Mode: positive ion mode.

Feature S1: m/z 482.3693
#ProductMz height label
81.070 1246 C6H9+
87.044 615 C4H7O2+
97.065 758 C6H9O+
99.080 3447 C6H11O+
101.060 402 C5H9O2+
101.096 1238 C6H13O+
115.075 3298 C6H11O2+
117.091 1539 C6H13O2+
157.122 10000 C9H17O2+
175.133 746 C9H19O3+
215.165 688 C12H23O3+
233.175 504 C12H25O4+
465.343 728 C24H49O8+ (loss of NH3)
482.364 803 C24H52NO8+ precursor
Ion C24H52NO8+, likely [M+NH4]+ of C24H48O8; structure open. Estimated probability 0.98. tR 9.7 min.
Structure candidates for C24H48O8 [M+NH4]+, most likely first: C=CCOCC(C)OCC(C)OCC(C)OCC(C)OCC(C)OCC(C)OCC(C)O (in silico): 0.16; 1,5,9,13,17,21,25,29-octaoxacyclodotriacontane, C1COCCCOCCCOCCCOCCCOCCCOCCCOCCCOC1: 0.05; CCC(C)(C)C(=O)OCCCOCCCOCCCOCCCOCCCOCCCO: 0.05; other: 0.74

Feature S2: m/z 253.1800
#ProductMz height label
119.086 660 C9H11+ (loss of C6H14O3)
137.096 432 C9H13O+ (loss of C6H12O2)
147.080 1098
165.091 1769 C10H13O2+ (loss of C5H12O)
183.102 755 C10H15O3+ (loss of C5H10)
197.117 10000 C11H17O3+ (loss of C4H8)
221.154 640 C14H21O2+ (loss of CH4O)
238.099 475
239.164 4727 C14H23O3+ (loss of CH2)
Ion C15H25O3+, likely [M+H]+ of C15H24O3; structure open. Estimated probability 0.90. tR 10.1 min.

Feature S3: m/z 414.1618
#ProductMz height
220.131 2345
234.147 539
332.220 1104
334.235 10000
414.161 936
Not annotated. tR 9.4 min.

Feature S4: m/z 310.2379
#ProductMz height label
81.070 1243 C6H9+
95.086 1337 C7H11+
97.101 705 C7H13+
107.085 1152 C8H11+
113.096 759 C7H13O+ (loss of C11H19NO2)
125.096 1035 C8H13O+ (loss of C10H19NO2)
149.096 954 C10H13O+ (loss of C8H19NO2)
163.111 706 C11H15O+ (loss of C7H17NO2)
170.118 833 C9H16NO2+ (loss of C9H16O)
177.091 1084
237.112 1121
275.201 2312 C18H27O2+ (loss of H2O + NH3)
292.227 8623 C18H30NO2+ (loss of H2O)
293.211 10000 C18H29O3+ (loss of NH3)
Ion formula C18H32NO3+; adduct and structure open. Estimated probability 0.99. tR 9.6 min.

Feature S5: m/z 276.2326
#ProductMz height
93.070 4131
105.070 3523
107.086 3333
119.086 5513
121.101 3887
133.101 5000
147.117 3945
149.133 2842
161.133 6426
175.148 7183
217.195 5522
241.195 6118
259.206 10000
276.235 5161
Not annotated. tR 9.4 min.

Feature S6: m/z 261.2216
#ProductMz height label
79.054 2357 C6H7+ (loss of C12H22O)
81.070 2129 C6H9+ (loss of C12H20O)
93.070 3015 C7H9+ (loss of C11H20O)
95.086 1603 C7H11+ (loss of C11H18O)
107.086 3162 C8H11+ (loss of C10H18O)
121.101 2539 C9H13+ (loss of C9H16O)
131.086 1426 C10H11+ (loss of C8H18O)
135.117 2142 C10H15+ (loss of C8H14O)
147.116 1300 C11H15+ (loss of C7H14O)
149.132 2023 C11H17+ (loss of C7H12O)
159.117 1244 C12H15+ (loss of C6H14O)
163.148 2151 C12H19+ (loss of C6H10O)
243.211 4910 C18H27+ (loss of H2O)
261.221 10000 C18H29O+ precursor
Ion formula C18H29O+; adduct and structure open. Estimated probability 1.00. tR 9.9 min.

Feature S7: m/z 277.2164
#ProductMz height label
79.055 2507 C6H7+ (loss of C12H22O2)
81.070 2507 C6H9+ (loss of C12H20O2)
89.060 4497
93.070 5098 C7H9+ (loss of C11H20O2)
95.086 2937 C7H11+ (loss of C11H18O2)
107.086 3149 C8H11+ (loss of C10H18O2)
121.101 2791 C9H13+ (loss of C9H16O2)
135.117 3088 C10H15+ (loss of C8H14O2)
139.111 1986 C9H15O+ (loss of C9H14O)
145.101 1852 C11H13+ (loss of C7H16O2)
163.112 1940 C11H15O+ (loss of C7H14O)
259.114 2098
259.207 1979
277.215 10000 C18H29O2+ precursor
Ion formula C18H29O2+; adduct and structure open. Estimated probability 1.00. tR 10.0 min.

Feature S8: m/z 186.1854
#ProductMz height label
84.960 338
116.107 4844 C6H14NO+ (loss of C5H10)
121.966 195
163.003 223
186.185 10000 C11H24NO+ precursor
Ion C11H24NO+, likely [M+H]+ of C11H23NO; structure open. Estimated probability 0.97. tR 9.8 min.
Structure candidates for C11H23NO [M+H]+, most likely first: CCC(C)CNC(=O)C(C)C(C)C (in silico): 0.20; 3-methyl-N-(2-methylbutyl)pentanamide, CCC(C)CNC(=O)CC(C)CC: 0.05; N-[(2S)-2-methylbutyl]hexanamide, CCCCCC(=O)NCC(C)CC: 0.05; N-pentylhexanamide, CCCCCNC(=O)CCCCC: 0.03; other: 0.67

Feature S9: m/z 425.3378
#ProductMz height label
90.977 1460
181.170 749 C11H21N2+
182.154 10000 C11H20NO+
199.180 4597 C11H23N2O+
210.186 3281 C13H24NO+
220.935 1289
226.181 490
227.211 891 C13H27N2O+ (loss of C11H18O3)
277.216 559 C18H29O2+ (loss of C6H16N2O2)
288.920 642
389.316 1124 C24H41N2O2+ (loss of 2 H2O)
390.301 507 C24H40NO3+ (loss of H2O + NH3)
407.328 1110 C24H43N2O3+ (loss of H2O)
425.340 843 C24H45N2O4+ precursor
Ion formula C24H45N2O4+; adduct and structure open. Estimated probability 0.96. tR 9.4 min.

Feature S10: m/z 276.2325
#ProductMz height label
91.054 4709 C7H7+ (loss of C11H23NO)
93.070 4446 C7H9+ (loss of C11H21NO)
119.086 4612 C9H11+ (loss of C9H19NO)
121.101 3611 C9H13+ (loss of C9H17NO)
133.101 4214 C10H13+ (loss of C8H17NO)
135.117 3960 C10H15+ (loss of C8H15NO)
147.117 4080 C11H15+ (loss of C7H15NO)
149.133 4028 C11H17+ (loss of C7H13NO)
161.133 7095 C12H17+ (loss of C6H13NO)
175.148 8345 C13H19+ (loss of C5H11NO)
217.195 4390 C16H25+ (loss of C2H5NO)
241.195 4761 C18H25+ (loss of H2O + NH3)
259.206 10000 C18H27O+ (loss of NH3)
276.233 6924 C18H30NO+ precursor
Ion formula C18H30NO+; adduct and structure open. Estimated probability 0.98. tR 9.5 min.

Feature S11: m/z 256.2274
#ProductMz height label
81.070 6353 C6H9+ (loss of C9H21NO2)
83.086 4546 C6H11+ (loss of C9H19NO2)
89.060 4766
95.086 10000 C7H11+ (loss of C8H19NO2)
97.101 6675 C7H13+ (loss of C8H17NO2)
109.101 4780 C8H13+ (loss of C7H17NO2)
111.117 2834 C8H15+ (loss of C7H15NO2)
121.101 3855 C9H13+ (loss of C6H17NO2)
123.117 2561 C9H15+ (loss of C6H15NO2)
133.086 2847
203.179 6294 C15H23+ (loss of 2 H2O + NH3)
221.190 3757 C15H25O+ (loss of H2O + NH3)
239.148 3567
256.227 2913 C15H30NO2+ precursor
Ion formula C15H30NO2+; adduct and structure open. Estimated probability 0.99. tR 9.7 min.

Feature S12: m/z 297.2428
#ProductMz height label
81.070 6006 C6H9+
83.086 2183 C6H11+
93.070 2092 C7H9+
95.086 7480 C7H11+
97.101 1377 C7H13+
107.085 2559 C8H11+ (loss of C10H22O3)
109.101 4478 C8H13+ (loss of C10H20O3)
121.101 2808 C9H13+ (loss of C9H20O3)
123.117 1821 C9H15+ (loss of C9H18O3)
135.117 3599 C10H15+ (loss of C8H18O3)
149.132 1605 C11H17+ (loss of C7H16O3)
261.222 3762 C18H29O+ (loss of 2 H2O)
279.232 10000 C18H31O2+ (loss of H2O)
297.242 2129 C18H33O3+ precursor
Ion formula C18H33O3+; adduct and structure open. Estimated probability 1.00. tR 9.7 min.

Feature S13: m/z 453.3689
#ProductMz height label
210.185 10000 C13H24NO+
226.180 1390 C13H24NO2+
227.212 1719 C13H27N2O+
417.346 413
435.358 469 C26H47N2O3+ (loss of H2O)
453.368 404 C26H49N2O4+ precursor
Ion formula probably C26H49N2O4+. Estimated probability 0.85. tR 10.1 min.

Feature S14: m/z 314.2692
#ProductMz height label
81.070 4841 C6H9+
85.101 1511 C6H13+
93.070 1376 C7H9+
95.086 3860 C7H11+
97.101 1663 C7H13+
121.101 2136 C9H13+ (loss of C9H23NO3)
141.127 2343 C9H17O+ (loss of C9H19NO2)
155.143 5796 C10H19O+ (loss of C8H17NO2)
183.138 1462 C11H19O2+ (loss of C7H17NO)
251.237 2605 C17H31O+ (loss of CH5NO2)
261.221 2522 C18H29O+ (loss of 2 H2O + NH3)
268.097 1730
279.232 10000 C18H31O2+ (loss of H2O + NH3)
296.259 4387 C18H34NO2+ (loss of H2O)
Ion formula C18H36NO3+; adduct and structure open. Estimated probability 1.00. tR 9.9 min.

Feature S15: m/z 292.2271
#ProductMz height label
81.070 1444 C6H9+
95.049 1301 C6H7O+ (loss of C12H23NO)
95.085 1638 C7H11+ (loss of C11H19NO2)
107.086 1829 C8H11+ (loss of C10H19NO2)
121.065 1332 C8H9O+ (loss of C10H21NO)
125.096 1285 C8H13O+ (loss of C10H17NO)
133.101 1089 C10H13+ (loss of C8H17NO2)
135.080 2064 C9H11O+ (loss of C9H19NO)
149.096 1116 C10H13O+ (loss of C8H17NO)
233.190 2279 C16H25O+ (loss of C2H5NO)
247.206 4268 C17H27O+ (loss of CH3NO)
257.190 1337 C18H25O+ (loss of H2O + NH3)
275.201 10000 C18H27O2+ (loss of NH3)
292.226 2671 C18H30NO2+ precursor
Ion formula C18H30NO2+; adduct and structure open. Estimated probability 1.00. tR 9.8 min.

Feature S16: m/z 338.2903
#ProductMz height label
85.101 2052 C6H13+
89.060 10000
91.054 1898 C7H7+
107.070 661 C4H11O3+
133.086 4604
151.097 636 C6H15O4+ (loss of C11H25NO)
177.112 1153
195.123 4609 C8H19O5+ (loss of C9H21N)
215.201 558
246.198 527
321.264 5889 C17H37O5+ (loss of NH3)
Ion C17H40NO5+, likely [M+NH4]+ of C17H36O5; structure open. Estimated probability 1.00. tR 10.0 min.
Structure candidates for C17H36O5 [M+NH4]+, most likely first: 2-[2-[2-(2-nonoxyethoxy)ethoxy]ethoxy]ethanol, CCCCCCCCCOCCOCCOCCOCCO: 0.34; 2-[2-[2-[2-(7-methyloctoxy)ethoxy]ethoxy]ethoxy]ethanol, CC(C)CCCCCCOCCOCCOCCOCCO: 0.06; other: 0.60

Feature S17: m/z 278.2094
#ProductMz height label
81.070 3345 C6H9+ (loss of C9H20NNaO2)
93.070 982 C7H9+ (loss of C8H20NNaO2)
95.086 3245 C7H11+ (loss of C8H18NNaO2)
107.086 1216 C8H11+ (loss of C7H18NNaO2)
109.101 1714 C8H13+ (loss of C7H16NNaO2)
121.101 1493 C9H13+ (loss of C6H16NNaO2)
123.117 1266 C9H15+ (loss of C6H14NNaO2)
135.117 1152 C10H15+ (loss of C5H14NNaO2)
137.133 751 C10H17+ (loss of C5H12NNaO2)
149.133 869 C11H17+ (loss of C4H12NNaO2)
163.148 975 C12H19+ (loss of C3H10NNaO2)
243.211 1635
261.221 3098
278.210 10000 C15H29NNaO2+ precursor
Ion formula C15H29NNaO2+; adduct and structure open. Another ion of the same compound would help confirm this. Estimated probability 0.97. tR 9.7 min.

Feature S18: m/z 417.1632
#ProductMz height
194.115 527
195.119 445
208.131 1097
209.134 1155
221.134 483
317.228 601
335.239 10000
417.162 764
No annotation. tR 9.5 min.

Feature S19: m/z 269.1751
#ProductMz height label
95.086 704 C7H11+ (loss of C8H14O4)
107.086 556 C8H11+ (loss of C7H14O4)
109.101 1641 C8H13+ (loss of C7H12O4)
135.080 908 C9H11O+ (loss of C6H14O3)
137.096 873 C9H13O+ (loss of C6H12O3)
139.075 1049 C8H11O2+ (loss of C7H14O2)
149.133 1033 C11H17+ (loss of C4H8O4)
151.148 994 C11H19+ (loss of C4H6O4)
167.143 807 C11H19O+ (loss of C4H6O3)
191.143 602 C13H19O+ (loss of C2H6O3)
193.159 855 C13H21O+ (loss of C2H4O3)
195.138 10000 C12H19O2+ (loss of C3H6O2)
251.201 800
269.175 1927 C15H25O4+ precursor
Ion C15H25O4+, likely [M+H]+ of C15H24O4; structure open. Estimated probability 0.91. tR 9.8 min.

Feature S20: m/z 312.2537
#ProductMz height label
81.070 982 C6H9+
83.086 746 C6H11+
93.070 710 C7H9+
100.112 1463 C6H14N+
107.085 697 C8H11+
109.101 1177 C8H13+
149.132 668 C11H17+ (loss of C7H17NO3)
166.159 3078 C11H20N+ (loss of C7H14O3)
194.154 1152 C12H20NO+ (loss of C6H14O2)
212.165 10000 C12H22NO2+ (loss of C6H12O)
277.216 4534 C18H29O2+ (loss of H2O + NH3)
294.243 3826 C18H32NO2+ (loss of H2O)
295.227 1718 C18H31O3+ (loss of NH3)
312.258 880
Ion formula C18H34NO3+; adduct and structure open. Estimated probability 0.99. tR 9.5 min.

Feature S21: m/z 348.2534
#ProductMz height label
88.076 4773 C4H10NO+
91.054 624 C7H7+
107.049 684 C7H7O+
163.112 461 C11H15O+ (loss of C10H19NO2)
236.128 6816 C13H18NO3+ (loss of C8H16)
292.191 10000 C17H26NO3+ (loss of C4H8)
348.252 7314 C21H34NO3+ precursor
Ion formula C21H34NO3+; adduct and structure open. Estimated probability 1.00. tR 9.9 min.

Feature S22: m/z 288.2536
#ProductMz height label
88.076 5146 C4H10NO+
106.086 10000 C4H12NO2+ (loss of C12H22O)
227.201 2266 C14H27O2+ (loss of C2H7NO)
288.253 1848 C16H34NO3+ precursor
Lauryl diethanolamide, CCCCCCCCCCCC(=O)N(CCO)CCO or a close isomer (C16H33NO3, [M+H]+). Estimated probability 0.99. tR 9.7 min.
Structure candidates for C16H33NO3 [M+H]+, most likely first: Lauryl diethanolamide, CCCCCCCCCCCC(=O)N(CCO)CCO: 0.10; other: 0.90

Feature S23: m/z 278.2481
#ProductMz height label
81.070 9072 C6H9+ (loss of C12H23NO)
93.070 2615 C7H9+ (loss of C11H23NO)
95.086 10000 C7H11+ (loss of C11H21NO)
107.086 2957 C8H11+ (loss of C10H21NO)
109.101 4702 C8H13+ (loss of C10H19NO)
121.101 3325 C9H13+ (loss of C9H19NO)
123.117 2888 C9H15+ (loss of C9H17NO)
135.117 2920 C10H15+ (loss of C8H17NO)
149.132 2971 C11H17+ (loss of C7H15NO)
163.148 2788 C12H19+ (loss of C6H13NO)
173.132 1969
243.211 5015 C18H27+ (loss of H2O + NH3)
261.221 7622 C18H29O+ (loss of NH3)
278.248 4211 C18H32NO+ precursor
Ion formula C18H32NO+; adduct and structure open. Estimated probability 0.96. tR 9.8 min.

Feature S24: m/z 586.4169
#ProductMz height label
87.044 10000 C4H7O2+
115.075 502 C6H11O2+
117.091 4827 C6H13O2+
175.133 1904 C9H19O3+
233.175 691 C12H25O4+
Ion C28H60NO11+, likely [M+NH4]+ of C28H56O11; structure open. Estimated probability 0.94. tR 9.6 min.

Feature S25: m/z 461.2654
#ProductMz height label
135.080 1393 C9H11O+
161.096 441 C11H13O+
173.096 1212 C12H13O+
209.117 1887 C12H17O3+
234.113 10000 C13H16NO3+
Ion C25H37N2O6+, likely [M+NH4]+ of C25H33NO6; structure open. Likely class: Benzene and substituted derivatives. Estimated probability 0.93. tR 9.5 min.
Structure candidates for C25H33NO6 [M+NH4]+, most likely first: CC(C)OCC(O)COc1ccc(C(C)(C)c2ccc(OCC3CNC(=O)O3)cc2)cc1 (in silico): 0.20; other: 0.80

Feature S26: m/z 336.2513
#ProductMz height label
85.101 76 C6H13+
87.044 70 C4H7O2+
90.977 81
98.096 1053 C6H12N+
116.107 1547 C6H14NO+
261.221 95 C18H29O+ (loss of H6NNaO2)
318.278 201
336.251 10000 C18H35NNaO3+ precursor
Ion formula C18H35NNaO3+; adduct and structure open. Another ion of the same compound would help confirm this. Estimated probability 0.94. tR 9.6 min.

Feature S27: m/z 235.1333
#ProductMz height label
81.070 916 C6H9+ (loss of C8H10O3)
95.086 734 C7H11+ (loss of C7H8O3)
107.086 509 C8H11+ (loss of C6H8O3)
109.101 684 C8H13+ (loss of C6H6O3)
151.076 714 C9H11O2+ (loss of C5H8O)
152.947 1381
161.060 1305 C10H9O2+ (loss of C4H10O)
170.958 2206
175.075 460 C11H11O2+ (loss of C3H8O)
176.081 502
179.070 6646 C10H11O3+ (loss of C4H8)
193.123 516 C12H17O2+ (loss of C2H2O)
217.123 1205 C14H17O2+ (loss of H2O)
235.134 10000 C14H19O3+ precursor
Ion formula C14H19O3+; adduct and structure open. Estimated probability 1.00. tR 9.5 min.

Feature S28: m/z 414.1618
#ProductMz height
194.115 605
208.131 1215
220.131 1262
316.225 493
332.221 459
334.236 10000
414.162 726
No annotation. tR 9.5 min.

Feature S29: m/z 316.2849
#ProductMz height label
81.070 10000 C6H9+
83.086 8076 C6H11+
95.086 9668 C7H11+
97.101 8159 C7H13+
109.101 6841 C8H13+
111.117 4185 C8H15+
123.117 4558 C9H15+ (loss of C9H23NO3)
133.101 3694 C10H13+ (loss of C8H25NO3)
141.127 3738 C9H17O+ (loss of C9H21NO2)
155.143 4055 C10H19O+ (loss of C8H19NO2)
245.227 7529 C18H29+ (loss of H9NO3)
263.237 7007 C18H31O+ (loss of 2 H2O + NH3)
298.274 4285 C18H36NO2+ (loss of H2O)
299.258 4380 C18H35O3+ (loss of NH3)
Ion formula C18H38NO3+; adduct and structure open. Estimated probability 1.00. tR 9.5 min.

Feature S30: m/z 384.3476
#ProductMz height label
85.065 480 C5H9O+
102.091 1008 C5H12NO+
123.117 338 C9H15+
227.201 4290 C14H27O2+ (loss of C9H19NO)
244.227 1160 C14H30NO2+ (loss of C9H16O)
284.258 7124 C17H34NO2+ (loss of C6H12O)
384.347 10000 C23H46NO3+ precursor
Ion C23H46NO3+, likely [M+H]+ of C23H45NO3; structure open. Estimated probability 0.97. tR 9.7 min.
Structure candidates for C23H45NO3 [M+H]+, most likely first: CCCCCCCCCCCC(=O)OCCN1C(C)(C)CC(O)CC1(C)C (in silico): 0.20; other: 0.80

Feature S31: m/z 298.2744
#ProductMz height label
81.070 9683 C6H9+
83.086 8340 C6H11+
95.086 10000 C7H11+
97.101 8862 C7H13+
109.101 5322 C8H13+ (loss of C10H23NO2)
111.117 4521 C8H15+ (loss of C10H21NO2)
123.117 3896 C9H15+ (loss of C9H21NO2)
133.101 3503 C10H13+ (loss of C8H23NO2)
141.127 3516 C9H17O+ (loss of C9H19NO)
155.143 4441 C10H19O+ (loss of C8H17NO)
245.227 6611 C18H29+ (loss of 2 H2O + NH3)
263.237 6104 C18H31O+ (loss of H2O + NH3)
281.248 3503 C18H33O2+ (loss of NH3)
298.274 5376 C18H36NO2+ precursor
Ion formula C18H36NO2+; adduct and structure open. Estimated probability 1.00. tR 9.5 min.

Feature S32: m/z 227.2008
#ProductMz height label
81.070 2334 C6H9+ (loss of C8H18O2)
83.086 2856 C6H11+ (loss of C8H16O2)
85.065 1924 C5H9O+ (loss of C9H18O)
90.977 3909
95.086 9976 C7H11+ (loss of C7H16O2)
107.085 3770 C8H11+ (loss of C6H16O2)
109.101 9580 C8H13+ (loss of C6H14O2)
121.101 6538 C9H13+ (loss of C5H14O2)
123.117 4338 C9H15+ (loss of C5H12O2)
135.117 5039
149.132 5771 C11H17+ (loss of C3H10O2)
151.148 10000 C11H19+ (loss of C3H8O2)
191.179 8311 C14H23+ (loss of 2 H2O)
227.200 1630 C14H27O2+ precursor
Ion formula C14H27O2+; adduct and structure open. Estimated probability 1.00. tR 9.7 min.

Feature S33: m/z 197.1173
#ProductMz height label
81.070 281 C6H9+ (loss of C5H8O3)
95.085 469 C7H11+ (loss of C4H6O3)
109.029 1010 C6H5O2+ (loss of C5H12O)
109.101 1158 C8H13+ (loss of C3H4O3)
119.085 4937 C9H11+ (loss of C2H6O3)
127.039 833 C6H7O3+ (loss of C5H10)
137.096 634 C9H13O+ (loss of C2H4O2)
138.066 1982
141.055 1301 C7H9O3+ (loss of C4H8)
147.080 5415 C10H11O+ (loss of CH6O2)
165.091 1204 C10H13O2+ (loss of CH4O)
179.107 316 C11H15O2+ (loss of H2O)
183.101 3259 C10H15O3+ (loss of CH2)
197.117 10000 C11H17O3+ precursor
Ion formula C11H17O3+; adduct and structure open. Estimated probability 0.99. tR 10.1 min.

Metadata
MS platform: Q Exactive
Run type: blank
Method: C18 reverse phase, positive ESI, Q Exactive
Dataset: South African (Nov 2018) stromatolites Dissolved Organic Matter analysis of Schoenmakerskop barrage pool
